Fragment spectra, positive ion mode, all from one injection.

{"Title": 1, "ParentMz": 677.1619, "Z": "1+", "mz": [196.0429, 138.0551, 170.0272, 548.1179, 602.1303, 166.0500, 179.0488, 316.0963, 299.0689, 233.0593, 162.0223, 198.0218, 199.0713, 177.0323, 172.0429, 231.0430, 76.0219, 370.0768, 139.0630, 677.1611, 110.0602, 224.0385], "intensity": [100, 58, 50, 38, 36, 33, 28, 27, 24, 21, 21, 17, 13, 10, 10, 9, 8, 8, 7, 7, 7, 6], "ann": ["C9H10NO2S+", "C7H8NO2+", "C7H8NO2S+", "", "C21H33NO15PS+ loss of C2H5NO2", "C8H8NO3+", "", "C20H14NO3+", "", "", "C5H8NO3S+", "C8H8NO3S+", "", "C5H9N2O3S+", "C7H10NO2S+", "", "C2H6NS+", "C15H16NO10+", "", "C23H38N2O17PS+ precursor", "C6H8NO+", ""]}
Result: Precursor ion composition C23H38N2O17PS+; no structure assigned. Retention time: 1.1 min.

{"Title": 2, "ParentMz": 356.1554, "Z": "1+", "mz": [127.0390, 105.0183, 85.0285, 166.0500, 303.1070, 231.0501, 87.0078, 109.0285, 97.0285, 101.0598, 145.0496, 81.0336, 164.0424, 285.0968, 99.0441, 163.0388, 138.0552, 181.0859, 199.0973, 159.0291, 213.0402, 110.0604], "intensity": [100, 83, 69, 34, 32, 29, 28, 28, 25, 17, 16, 16, 13, 13, 12, 11, 9, 9, 7, 7, 5, 4], "ann": ["C6H7O3+", "C3H5O4+", "C4H5O2+", "C8H8NO3+", "C13H19O8+ loss of 2 H2O + NH3", "", "C3H3O3+", "C6H5O2+", "C5H5O2+", "C5H9O2+", "C6H9O4+", "C5H5O+", "", "C13H17O7+ loss of H9NO3", "C5H7O2+", "C9H7O3+", "", "C10H13O3+", "C10H15O4+", "C6H7O5+", "", ""]}
Result: Composition C13H26NO10+; not identified further. (p = 1.00). Retention time: 1.1 min.

{"Title": 3, "ParentMz": 255.0973, "Z": "1+", "mz": [238.0710, 255.0975, 192.0655, 122.0236, 223.0715, 237.0872, 150.0554, 220.0612, 210.0771, 136.0396, 177.0659, 193.0977, 111.0441, 182.0814, 137.0234, 162.0549, 205.0606, 176.0702, 164.0705, 148.0757, 110.0600, 134.0599], "intensity": [100, 91, 42, 38, 28, 27, 22, 16, 16, 15, 14, 13, 12, 11, 10, 9, 9, 9, 9, 5, 5, 5], "ann": ["C11H12NO5+ loss of NH3", "C11H15N2O5+ precursor", "C10H10NO3+ loss of CH5NO2", "C6H4NO2+", "C10H11N2O4+ loss of CH4O", "C11H13N2O4+ loss of H2O", "C8H8NO2+", "C11H10NO4+ loss of H2O + NH3", "C10H12NO4+ loss of CH3NO", "C7H6NO2+", "C9H9N2O2+ loss of C2H6O3", "C10H13N2O2+ loss of CH2O3", "C6H7O2+", "C9H12NO3+ loss of C2H3NO2", "C7H5O3+", "C9H8NO2+ loss of C2H7NO3", "C10H9N2O3+ loss of CH6O2", "C10H10NO2+ loss of CH5NO3", "C9H10NO2+ loss of C2H5NO3", "C9H10NO+", "C6H8NO+", "C8H8NO+"]}
Result: Composition C11H15N2O5+; not identified further. (p = 1.00). Retention time: 1.1 min.

{"Title": 4, "ParentMz": 303.1069, "Z": "1+", "mz": [101.0598, 285.0964, 99.0442, 85.0286, 81.0337, 127.0392, 97.0284, 109.0285, 143.0341, 213.0392, 181.0857, 111.0442, 148.0470, 199.0961, 231.0502, 303.1076, 156.0774], "intensity": [100, 16, 14, 14, 14, 11, 7, 7, 6, 6, 6, 5, 5, 5, 4, 4, 2], "ann": ["C5H9O2+", "C13H17O7+ loss of H2O", "C5H7O2+", "C4H5O2+", "C5H5O+", "C6H7O3+", "C5H5O2+", "C6H5O2+", "C6H7O4+", "C9H9O6+ loss of C4H10O2", "C10H13O3+", "C6H7O2+", "", "C10H15O4+", "C9H11O7+ loss of C4H8O", "C13H19O8+ precursor", ""]}
Result: Tentative composition C13H19O8+. Another ion of the same compound would help confirm this. (p = 0.90) Possibly an in-source product of scan 2. Retention time: 1.1 min.

{"Title": 5, "ParentMz": 320.1606, "Z": "1+", "mz": [182.1290, 84.0809, 155.1180, 82.0653, 137.1074, 120.0807, 320.1602, 94.0651, 113.0711, 108.0806, 96.0810, 166.0504, 86.0604, 109.0287], "intensity": [100, 73, 51, 40, 26, 23, 19, 9, 8, 7, 6, 5, 3, 2], "ann": ["C9H16N3O+", "C5H10N+", "C8H15N2O+", "C5H8N+", "C8H13N2+", "C8H10N+", "C16H22N3O4+ precursor", "C6H8N+", "C5H9N2O+", "C7H10N+", "C6H10N+", "C8H8NO3+", "", ""]}
Result: Formula C16H21N3O4 ([M+H]+), rings plus double bonds: 8. No structure assigned. Retention time: 1.1 min.

{"Title": 6, "ParentMz": 421.2811, "Z": "1+", "mz": [421.2812, 147.0441, 129.1386, 112.1121, 130.0863, 201.1598, 275.2436, 204.1021, 275.1757, 347.1970, 84.0809, 119.0492, 112.0758, 218.1176, 404.2547, 183.1493, 129.1023, 102.0551, 91.0543], "intensity": [100, 54, 41, 33, 32, 31, 13, 11, 7, 6, 4, 4, 3, 3, 3, 3, 2, 1, 1], "ann": ["C22H37N4O4+ precursor", "C9H7O2+", "C7H17N2+", "C7H14N+", "C6H12NO2+", "C10H21N2O2+", "C13H31N4O2+", "C12H14NO2+", "C16H23N2O2+", "C19H27N2O4+ loss of C3H10N2", "C5H10N+", "C8H7O+", "C6H10NO+", "C13H16NO2+", "C22H34N3O4+ loss of NH3", "C10H19N2O+", "", "", ""]}
Result: Composition C22H37N4O4+; not identified further. (p = 0.98). Retention time: 1.2 min.

{"Title": 7, "ParentMz": 583.3337, "Z": "1+", "mz": [583.3342, 147.0441, 130.0863, 390.2390, 98.0965, 84.0809, 547.3130, 376.2233, 199.1443, 421.2812, 201.1599, 244.2018, 345.1809, 529.3026, 112.1122, 565.3228, 230.1861, 261.1593, 511.2915, 112.0757, 129.1385, 347.1973], "intensity": [100, 55, 54, 39, 39, 34, 31, 26, 25, 25, 20, 17, 17, 15, 14, 14, 13, 10, 9, 9, 8, 7], "ann": ["C28H47N4O9+ precursor", "C9H7O2+", "C6H12NO2+", "C21H32N3O4+", "C6H12N+", "C5H10N+", "C28H43N4O7+ loss of 2 H2O", "C20H30N3O4+", "C10H19N2O2+", "C22H37N4O4+", "C10H21N2O2+", "C12H26N3O2+", "C19H25N2O4+", "C28H41N4O6+ loss of 3 H2O", "C7H14N+", "C28H45N4O8+ loss of H2O", "C11H24N3O2+", "C15H21N2O2+", "", "C6H10NO+", "C7H17N2+", "C19H27N2O4+"]}
Result: Likely formula C28H46N4O9 ([M+H]+, ion C28H47N4O9+). Likely class: Cinnamic acids and derivatives. (p = 0.92). Retention time: 1.2 min.

{"Title": 8, "ParentMz": 472.1400, "Z": "1+", "mz": [179.0485, 162.0220, 123.0441, 76.0217, 308.0897, 165.0552, 233.0593, 144.0111, 130.0498, 116.0165, 142.0327, 245.0601, 84.0445, 472.1453, 209.1132, 200.8019, 215.0478, 359.3989, 163.0332], "intensity": [100, 58, 42, 37, 28, 21, 19, 14, 10, 10, 4, 3, 3, 3, 2, 2, 2, 2, 2], "ann": ["", "C5H8NO3S+", "C7H7O2+", "C2H6NS+", "", "C9H9O3+", "", "C5H6NO2S+", "C5H8NO3+", "C4H6NOS+", "", "", "", "", "", "", "", "", ""]}
Result: Likely formula C19H25N3O9S ([M+H]+, ion C19H26N3O9S+). Likely class: Carboxylic acids and derivatives. (p = 0.96). Retention time: 1.3 min.

{"Title": 9, "ParentMz": 435.2601, "Z": "1+", "mz": [391.2707, 147.0441, 129.1387, 171.1493, 112.1121, 100.0757, 245.2335, 204.1021, 275.1755, 317.1860, 435.2606, 119.0492, 84.0809, 99.0917, 218.1178, 374.2439, 349.2611, 273.1161], "intensity": [100, 80, 53, 43, 39, 39, 18, 16, 9, 8, 6, 5, 5, 5, 4, 4, 4, 3], "ann": ["C21H35N4O3+ loss of CO2", "C9H7O2+", "C7H17N2+", "C9H19N2O+", "C7H14N+", "C5H10NO+", "C12H29N4O+", "C12H14NO2+", "C16H23N2O2+", "C18H25N2O3+", "C22H35N4O5+ precursor", "C8H7O+", "C5H10N+", "C5H11N2+", "C13H16NO2+", "C21H32N3O3+ loss of CH3NO2", "", ""]}
Result: Likely formula C22H34N4O5 ([M+H]+, ion C22H35N4O5+). Likely class: Cinnamic acids and derivatives. (p = 0.91). Retention time: 1.3 min.
Candidates for C22H34N4O5 [M+H]+, with the chance of each: NCCCN(CCCCNCCCNC(=O)CC(=O)O)C(=O)C=Cc1ccc(O)cc1 (in silico) 0.09 | O=C(O)CC(=O)NCCCNCCCCNCCCNC(=O)C=Cc1ccc(O)cc1 (in silico) 0.05 | none of these 0.86

{"Title": 10, "ParentMz": 150.0550, "Z": "1+", "mz": [150.0551, 132.0445, 122.0601, 133.0284, 94.0652, 95.0491, 105.0334, 107.0490, 104.0495, 122.0193, 121.0283], "intensity": [100, 24, 11, 8, 2, 2, 1, 1, 1, 1, 1], "ann": ["C8H8NO2+ precursor", "C8H6NO+ loss of H2O", "C7H8NO+ loss of CO", "C8H5O2+ loss of NH3", "C6H8N+ loss of C2O2", "C6H7O+ loss of C2HNO", "C7H5O+ loss of CH3NO", "", "", "", ""]}
Result: Composition C8H8NO2+; not identified further. (p = 1.00). Retention time: 1.3 min.

{"Title": 11, "ParentMz": 326.0865, "Z": "1+", "mz": [164.0344, 136.0394, 85.0286, 213.1239, 97.0283, 127.0390, 145.0497], "intensity": [100, 16, 8, 4, 3, 3, 2], "ann": ["C8H6NO3+", "C7H6NO2+", "C4H5O2+", "", "", "", ""]}
Result: Likely formula C14H15NO8 ([M+H]+, ion C14H16NO8+). (p = 0.93). Retention time: 1.4 min.
Candidates, with the chance of each: DIBOA + O-Hex, O=C1C(OC2OC(CO)C(O)C(O)C2O)Oc2ccccc2N1O as [M+H-H2O]+ 0.06 | O=C1Nc2c(OC3OC(CO)C(O)C(O)C3O)cccc2C1=O as [M+H]+ (in silico) 0.04 | O=C1Nc2ccc(OC3OC(CO)C(O)C(O)C3O)cc2C1=O as [M+H]+ (in silico) 0.03 | none of these 0.87

{"Title": 12, "ParentMz": 352.1032, "Z": "1+", "mz": [352.1010, 166.0500, 144.0405, 190.0479, 118.0864, 138.0547, 162.0555, 99.0187, 178.0497, 120.0808, 130.0863, 234.0407, 206.0452, 324.0708, 256.1165, 185.0428, 193.8182, 198.7923, 107.0367], "intensity": [100, 31, 26, 26, 17, 12, 10, 9, 9, 5, 5, 4, 4, 3, 3, 2, 2, 2, 2], "ann": ["C16H18NO8+ precursor", "C8H8NO3+", "", "", "C5H12NO2+", "C7H8NO2+", "C9H8NO2+", "", "C9H8NO3+", "C8H10N+", "C6H12NO2+", "C11H8NO5+", "C10H8NO4+", "C14H14NO8+ loss of C2H4", "", "", "", "", ""]}
Result: Composition C16H18NO8+; not identified further. Another ion of the same compound would help confirm this. (p = 0.92). Retention time: 1.4 min.

{"Title": 13, "ParentMz": 289.2229, "Z": "1+", "mz": [129.1386, 100.0757, 112.1120, 171.1492, 245.2335, 84.0808, 289.2226, 215.1392, 203.2231, 166.0500, 197.1278, 144.0654, 227.2231], "intensity": [100, 86, 81, 62, 20, 12, 11, 6, 5, 5, 5, 2, 2], "ann": ["C7H17N2+", "C5H10NO+", "C7H14N+", "C9H19N2O+", "C12H29N4O+ loss of CO2", "C5H10N+", "C13H29N4O3+ precursor", "C10H19N2O3+ loss of C3H10N2", "C10H27N4+ loss of C3H2O3", "", "C10H17N2O2+ loss of C3H12N2O", "", ""]}
Result: Likely formula C13H28N4O3 ([M+H]+, ion C13H29N4O3+). Likely class: Carboxylic acids and derivatives. (p = 0.93). Retention time: 1.4 min.
Candidates for C13H28N4O3 [M+H]+, with the chance of each: NCCCNCCCCNCCCNC(=O)CC(=O)O (in silico) 0.19 | none of these 0.81

{"Title": 14, "ParentMz": 397.1976, "Z": "1+", "mz": [147.0441, 313.1541, 167.1180, 218.1178, 150.0914, 216.1026, 343.1655, 397.1971, 379.1867, 235.1441, 361.1759, 119.0493, 180.1019, 197.1285], "intensity": [100, 56, 11, 11, 9, 7, 7, 7, 6, 4, 4, 3, 3, 3], "ann": ["C9H7O2+", "C18H21N2O3+ loss of CH8O4", "C9H15N2O+", "C13H16NO2+", "C9H12NO+", "C13H14NO2+", "C19H23N2O4+ loss of 3 H2O", "C19H29N2O7+ precursor", "C19H27N2O6+ loss of H2O", "C13H19N2O2+", "", "", "", ""]}
Result: Likely formula C19H28N2O7 ([M+H]+, ion C19H29N2O7+). Likely class: Cinnamic acids and derivatives. (p = 0.95). Retention time: 1.5 min.
Candidates for C19H28N2O7 [M+H]+, with the chance of each: O=C(C=Cc1ccc(O)cc1)NCCCCNCC(=O)C(O)C(O)C(O)CO (in silico) 0.22 | none of these 0.78

{"Title": 15, "ParentMz": 184.0969, "Z": "1+", "mz": [110.0601, 139.0388, 166.0510, 111.0440, 107.0489, 86.0964, 166.0378, 120.0446, 113.9637, 157.8042, 165.8196, 114.9648], "intensity": [100, 51, 33, 10, 8, 8, 7, 6, 6, 4, 4, 4], "ann": ["C6H8NO+ loss of C3H6O2", "C7H7O3+ loss of C2H7N", "", "C6H7O2+ loss of C3H7NO", "C7H7O+ loss of C2H7NO2", "C5H12N+ loss of C4H2O3", "", "C7H6NO+ loss of C2H8O2", "", "", "", ""]}
Result: Composition C9H14NO3+; not identified further. (p = 1.00). Retention time: 1.5 min.

{"Title": 16, "ParentMz": 214.0711, "Z": "1+", "mz": [140.0706, 139.0629, 196.0605, 178.0500, 123.0441, 150.0551, 122.0601, 168.0657, 95.0492, 108.0444, 124.0393, 141.0546], "intensity": [100, 47, 46, 43, 30, 24, 18, 17, 9, 4, 3, 2], "ann": ["C7H10NO2+ loss of C2H2O3", "C7H9NO2+•", "C9H10NO4+ loss of H2O", "C9H8NO3+ loss of 2 H2O", "C7H7O2+ loss of C2H5NO3", "C8H8NO2+ loss of CH2O2 + H2O", "C7H8NO+ loss of C2H4O4", "C8H10NO3+ loss of CH2O2", "C6H7O+", "", "", ""]}
Result: Likely formula C9H11NO5 ([M+H]+, ion C9H12NO5+). (p = 1.00). Retention time: 1.6 min.

{"Title": 17, "ParentMz": 346.1502, "Z": "1+", "mz": [85.0286, 107.0492, 145.0497, 149.0599, 127.0390, 97.0285, 180.0868, 215.0704, 167.0703, 233.0809, 109.0285, 173.0599, 91.0391, 99.0441, 184.0972, 102.0914, 275.0912, 146.1176, 346.1520, 257.0809, 81.0338, 163.0601], "intensity": [100, 87, 51, 41, 33, 29, 19, 15, 15, 10, 8, 8, 7, 7, 6, 5, 5, 5, 5, 4, 4, 4], "ann": ["C4H5O2+", "C7H7O+", "C6H9O4+", "C9H9O2+", "C6H7O3+", "C5H5O2+", "C6H14NO5+", "C13H11O3+", "C9H11O3+", "C13H13O4+", "C6H5O2+", "C11H9O2+", "C3H7O3+", "C5H7O2+", "C9H14NO3+", "", "C15H15O5+ loss of H9NO3", "", "C15H24NO8+ precursor", "C15H13O4+ loss of H11NO4", "C5H5O+", ""]}
Result: Composition C15H24NO8+; not identified further. Likely class: Organooxygen compounds. (p = 1.00). Retention time: 1.6 min.

{"Title": 18, "ParentMz": 528.1331, "Z": "1+", "mz": [528.1327, 347.0953, 365.1057, 140.0704, 141.0183, 177.0394, 259.0789, 333.0452, 203.0529, 393.1003, 201.0367, 185.0425, 315.0340, 95.0131, 186.0165, 169.0472, 331.0998, 157.0129, 305.0834, 196.0611, 484.3024, 141.0520], "intensity": [100, 46, 18, 7, 6, 5, 5, 5, 4, 4, 4, 4, 3, 3, 3, 3, 3, 3, 3, 2, 2, 2], "ann": ["C20H27NNaO14+ precursor", "C12H20NaO10+", "C12H22NaO11+", "C7H10NO2+", "C6H5O4+", "C6H9O6+", "C9H16NaO7+", "C12H13O11+", "C6H12NaO6+", "C13H22NaO12+", "C6H10NaO6+", "C6H10NaO5+", "", "C5H3O2+", "C8H5NNaO3+", "C6H10NaO4+", "C12H20NaO9+", "C6H5O5+", "C10H18NaO9+", "C9H10NO4+", "", "C5H10NaO3+"]}
Result: Likely formula C20H27NO14 ([M+Na]+, ion C20H27NNaO14+). Likely class: Benzoxazines. (p = 0.91). Retention time: 1.6 min.
Candidates for C20H27NO14 [M+Na]+, with the chance of each: DIBOA + O-Hex-Hex, O=C1C(OC2OC(CO)C(OC3OC(CO)C(O)C(O)C3O)C(O)C2O)Oc2ccccc2N1O 0.20 | O=C1C(OC2OC(COC3OC(CO)C(O)C(O)C3O)C(O)C(O)C2O)Oc2ccccc2N1O (in silico) 0.08 | none of these 0.72

{"Title": 19, "ParentMz": 295.1285, "Z": "1+", "mz": [120.0808, 166.0863, 277.0815, 84.0445, 295.1275, 175.0867, 197.0557, 233.0555, 130.0499, 232.0965, 186.0918, 211.0718, 278.1045, 192.0531, 147.0439, 203.0817, 166.0491, 85.0285, 193.0614, 259.0931, 206.0814, 131.0491], "intensity": [100, 60, 42, 18, 13, 12, 12, 10, 9, 9, 9, 8, 8, 5, 5, 5, 5, 4, 4, 4, 4, 4], "ann": ["C8H10N+ phenylalanine immonium", "C9H12NO2+ (piece *NC(Cc1ccccc1)C(=O)O)", "", "C4H6NO+", "C14H19N2O5+ precursor", "C10H11N2O+", "C8H9N2O4+ loss of C6H10O", "C11H9N2O4+ loss of C3H10O", "C5H8NO3+ (piece *C(=O)CCC(N)C(=O)O)", "C13H14NO3+ loss of CH5NO2", "C12H12NO+", "C9H11N2O4+ loss of C5H8O", "", "", "C9H7O2+", "C11H11N2O2+ loss of C3H8O3", "C8H8NO3+", "C4H5O2+", "C9H9N2O3+", "", "", ""]}
Result: Best structure, with high confidence: Glutamylphenylalanine, NC(CCC(=O)NC(Cc1ccccc1)C(=O)O)C(=O)O (C14H18N2O5, [M+H]+). Likely class: Carboxylic acids and derivatives. (p = 1.00). Retention time: 1.6 min.
Candidates for C14H18N2O5 [M+H]+, with the chance of each: Glutamylphenylalanine, NC(CCC(=O)NC(Cc1ccccc1)C(=O)O)C(=O)O 1.00 | none of these 0.00

{"Title": 20, "ParentMz": 427.2088, "Z": "1+", "mz": [177.0548, 343.1658, 145.0286, 373.1765, 150.0916, 167.1181, 248.1281, 409.1987, 427.2151, 391.1877, 265.1546, 246.1122, 197.1285, 180.1012], "intensity": [100, 43, 14, 6, 6, 6, 5, 4, 4, 4, 4, 3, 2, 2], "ann": ["C10H9O3+", "C19H23N2O4+ loss of CH8O4", "C9H5O2+", "C20H25N2O5+ loss of 3 H2O", "C9H12NO+", "C9H15N2O+", "C14H18NO3+", "C20H29N2O7+ loss of H2O", "", "", "", "", "", ""]}
Result: Likely formula C20H30N2O8 ([M+H]+, ion C20H31N2O8+). (p = 0.98). Retention time: 1.7 min.
Candidates for C20H30N2O8 [M+H]+, with the chance of each: COc1cc(C=CC(=O)NCCCCNCC(=O)C(O)C(O)C(O)CO)ccc1O (in silico) 0.22 | none of these 0.78

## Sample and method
Organism or sample type: Zea mays
MS platform: Q-Exactive
Preparation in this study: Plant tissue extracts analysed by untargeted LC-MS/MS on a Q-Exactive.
Material: sprout
Treatment: uninoculated control
Time: time point T4
Dataset: Corn Time Laps II
